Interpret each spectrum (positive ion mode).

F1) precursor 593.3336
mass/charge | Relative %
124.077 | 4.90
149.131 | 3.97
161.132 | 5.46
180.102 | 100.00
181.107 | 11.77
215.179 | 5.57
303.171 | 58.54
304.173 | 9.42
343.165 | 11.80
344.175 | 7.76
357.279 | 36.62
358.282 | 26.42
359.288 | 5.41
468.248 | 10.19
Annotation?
Likely formula C33H44N4O6 ([M+H]+, ion C33H45N4O6+). Likely class: Tetrapyrroles and derivatives. (p = 0.97). Retention 347 s.
Fragment ions: 161.132: C12H17+; 180.102: C10H14NO2+; 215.179: C16H23+; 303.171: C17H23N2O3+; 343.165: C19H23N2O4+; 344.175: C22H22N3O+; 357.279: C24H37O2+; 468.248: C26H34N3O5+
Candidates for C33H44N4O6 [M+H]+, with the chance of each: Urobilinogen, CCC1=C(C)C(Cc2[nH]c(Cc3[nH]c(CC4NC(=O)C(C)=C4CC)c(C)c3CCC(=O)O)c(CCC(=O)O)c2C)NC1=O (48%); CCC1=C(C)C(Cc2[nH]c(Cc3[nH]c(CC4NC(=O)C(CC)=C4C)c(C)c3CCC(=O)O)c(CCC(=O)O)c2C)NC1=O (8%); something else (44%)

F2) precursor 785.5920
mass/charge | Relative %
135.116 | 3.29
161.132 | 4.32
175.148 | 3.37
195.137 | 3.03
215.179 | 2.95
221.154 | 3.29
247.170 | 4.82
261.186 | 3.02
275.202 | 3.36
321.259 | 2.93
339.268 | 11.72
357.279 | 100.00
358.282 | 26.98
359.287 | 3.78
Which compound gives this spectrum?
Composition C48H81O8+; not identified further. Likely class: Steroids and steroid derivatives. (p = 1.00). Retention 344 s.
Fragment ions: 161.132: C12H17+; 247.170: C16H23O2+; 339.268: C24H35O+; 357.279: C24H37O2+
Candidates for C24H40O4 [2M+H]+, with the chance of each: Deoxycholic acid, CC(CCC(=O)O)C1CCC2C3CCC4CC(O)CCC4(C)C3CC(O)C12C (30%); ChenoDeoxyCholic acid, CC(CCC(=O)O)C1CCC2C3C(O)CC4CC(O)CCC4(C)C3CCC12C (13%); Hyodeoxycholic acid, CC(CCC(=O)O)C1CCC2C3CC(O)C4CC(O)CCC4(C)C3CCC12C (5%); CC(CCC(=O)O)C1CCC2C3CCC4CC(O)CCC4(C)C3C(O)CC12C (4%); 1beta,3alpha-Dihydroxy-5beta-cholan-24-oic Acid, CC(CCC(=O)O)C1CCC2C3CCC4CC(O)CC(O)C4(C)C3CCC12C (3%); something else (45%)

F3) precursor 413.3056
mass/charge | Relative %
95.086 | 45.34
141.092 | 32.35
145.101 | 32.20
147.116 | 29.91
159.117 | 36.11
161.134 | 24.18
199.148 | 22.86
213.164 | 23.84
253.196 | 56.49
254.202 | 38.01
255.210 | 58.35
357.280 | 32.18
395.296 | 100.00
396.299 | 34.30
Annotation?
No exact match. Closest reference: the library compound, CC(CCCC(=O)O)C1CCC2C3C(O)CC4CC(O)CCC4(C)C3CC(O)C12C ([M+H-2H2O]+ 387.2894), shifted by +26.0157 (+C2H2). (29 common, 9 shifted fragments) Ion formula C27H41O3+. Suggests C2H2 more (two carbons and a double bond). The formula is firmer than the structure. Retention 384 s.
Fragment ions: 95.086: C7H11+; 145.101: C11H13+; 159.117: C12H15+; 161.134: C12H17+; 199.148: C15H19+; 213.164: C16H21+; 253.196: C19H25+; 254.202: C19H26+•; 255.210: C19H27+; 395.296: C27H39O2+

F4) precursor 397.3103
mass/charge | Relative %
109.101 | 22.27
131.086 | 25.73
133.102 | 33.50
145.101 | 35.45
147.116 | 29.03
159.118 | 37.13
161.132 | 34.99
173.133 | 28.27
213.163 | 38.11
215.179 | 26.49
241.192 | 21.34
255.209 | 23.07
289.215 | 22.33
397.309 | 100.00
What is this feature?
Composition C27H41O2+; not identified further. Likely class: Steroids and steroid derivatives. (p = 1.00). Retention 394 s.
Fragment ions: 109.101: C8H13+; 131.086: C10H11+; 133.102: C10H13+; 145.101: C11H13+; 147.116: C11H15+; 159.118: C12H15+; 161.132: C12H17+; 173.133: C13H17+; 213.163: C16H21+; 215.179: C16H23+; 289.215: C19H29O2+; 397.309: C27H41O2+ (precursor)

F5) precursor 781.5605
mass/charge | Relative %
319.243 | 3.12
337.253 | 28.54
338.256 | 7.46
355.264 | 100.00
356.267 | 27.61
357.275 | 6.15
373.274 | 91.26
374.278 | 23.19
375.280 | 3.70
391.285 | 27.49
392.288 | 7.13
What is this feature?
Composition C48H77O8+; not identified further. Likely class: Steroids and steroid derivatives. (p = 1.00). Retention 364 s.
Fragment ions: 337.253: C24H33O+; 355.264: C24H35O2+; 373.274: C24H37O3+; 391.285: C24H39O4+

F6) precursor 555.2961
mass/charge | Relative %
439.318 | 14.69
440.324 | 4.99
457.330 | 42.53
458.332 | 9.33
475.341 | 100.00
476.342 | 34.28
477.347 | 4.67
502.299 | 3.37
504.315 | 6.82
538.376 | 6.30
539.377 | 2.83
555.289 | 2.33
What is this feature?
Likely formula C27H48O8S ([M+Na]+, ion C27H48NaO8S+). Likely class: Steroids and steroid derivatives. (p = 0.98). Retention 336 s.
Fragment ions: 457.330: C27H46NaO4+; 475.341: C27H48NaO5+

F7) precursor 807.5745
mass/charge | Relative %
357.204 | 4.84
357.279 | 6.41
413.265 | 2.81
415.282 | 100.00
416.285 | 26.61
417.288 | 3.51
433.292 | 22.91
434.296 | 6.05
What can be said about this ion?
Composition C48H80NaO8+; not identified further. Likely class: Steroids and steroid derivatives. (p = 0.97). Retention 384 s.
Fragment ions: 357.279: C24H37O2+; 415.282: C24H40NaO4+; 433.292: C24H42NaO5+

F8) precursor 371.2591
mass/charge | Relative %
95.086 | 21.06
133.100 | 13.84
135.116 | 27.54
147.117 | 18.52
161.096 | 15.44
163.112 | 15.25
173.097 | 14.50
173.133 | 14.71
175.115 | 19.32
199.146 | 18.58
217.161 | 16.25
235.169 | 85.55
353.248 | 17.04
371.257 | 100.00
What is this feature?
Composition C24H35O3+; not identified further. (p = 1.00). Retention 420 s.
Fragment ions: 95.086: C7H11+; 135.116: C10H15+; 147.117: C11H15+; 161.096: C11H13O+; 163.112: C11H15O+; 173.133: C13H17+; 235.169: C15H23O2+; 353.248: C24H33O2+; 371.257: C24H35O3+ (precursor)

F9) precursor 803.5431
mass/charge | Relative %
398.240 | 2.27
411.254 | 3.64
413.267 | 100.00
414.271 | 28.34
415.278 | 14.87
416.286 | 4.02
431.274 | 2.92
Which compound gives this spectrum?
Composition C48H76NaO8+; not identified further. Likely class: Steroids and steroid derivatives. (p = 1.00). Retention 366 s.
Fragment ions: 413.267: C24H38NaO4+

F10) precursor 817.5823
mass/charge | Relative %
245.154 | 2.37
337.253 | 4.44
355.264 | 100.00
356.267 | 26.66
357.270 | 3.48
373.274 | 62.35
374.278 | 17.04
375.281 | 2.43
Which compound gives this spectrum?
Composition C48H81O10+; not identified further. Likely class: Steroids and steroid derivatives. (p = 1.00). Retention 340 s.
Fragment ions: 337.253: C24H33O+; 355.264: C24H35O2+; 373.274: C24H37O3+

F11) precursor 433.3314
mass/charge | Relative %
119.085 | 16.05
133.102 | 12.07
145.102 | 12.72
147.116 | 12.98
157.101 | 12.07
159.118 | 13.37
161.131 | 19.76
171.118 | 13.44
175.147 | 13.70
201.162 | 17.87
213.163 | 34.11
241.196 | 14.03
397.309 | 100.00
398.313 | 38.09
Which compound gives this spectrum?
[M+H-H2O]+, C27H46O5, CC(CCCC(C)C1CCC2C3C(O)CC4CC(O)CCC4(C)C3CC(O)C12C)C(=O)O, trihydroxycholestanoic acid [level 2]. Retention 396 s.
Fragment ions: 119.085: C9H11+; 133.102: C10H13+; 145.102: C11H13+; 147.116: C11H15+; 157.101: C12H13+; 171.118: C13H15+; 175.147: C13H19+; 213.163: C16H21+; 241.196: C18H25+; 397.309: C27H41O2+

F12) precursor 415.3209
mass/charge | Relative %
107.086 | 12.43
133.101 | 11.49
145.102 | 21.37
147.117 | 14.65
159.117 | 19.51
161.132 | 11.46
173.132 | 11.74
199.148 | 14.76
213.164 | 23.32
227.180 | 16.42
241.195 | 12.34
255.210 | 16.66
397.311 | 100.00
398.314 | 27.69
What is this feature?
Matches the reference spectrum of trihydroxycholestanoic acid. Formula C27H46O5, ion [M+H-2H2O]+, structure CC(CCCC(C)C1CCC2C3C(O)CC4CC(O)CCC4(C)C3CC(O)C12C)C(=O)O. Belongs to Steroids and steroid derivatives. Retention 395 s.
Fragment ions: 107.086: C8H11+; 133.101: C10H13+; 145.102: C11H13+; 147.117: C11H15+; 159.117: C12H15+; 161.132: C12H17+; 173.132: C13H17+; 199.148: C15H19+; 213.164: C16H21+; 227.180: C17H23+; 241.195: C18H25+; 255.210: C19H27+; 397.311: C27H41O2+

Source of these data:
Sample origin: Kyphosus
Acquired on: maXis
This injection: extract: 50% MeOH/H2O; method: polar C18, ESI positive, DDA, maXis HD; material: gut digesta; gut section: midgut 3
Project: Fishgut Samples from Kona June 2019
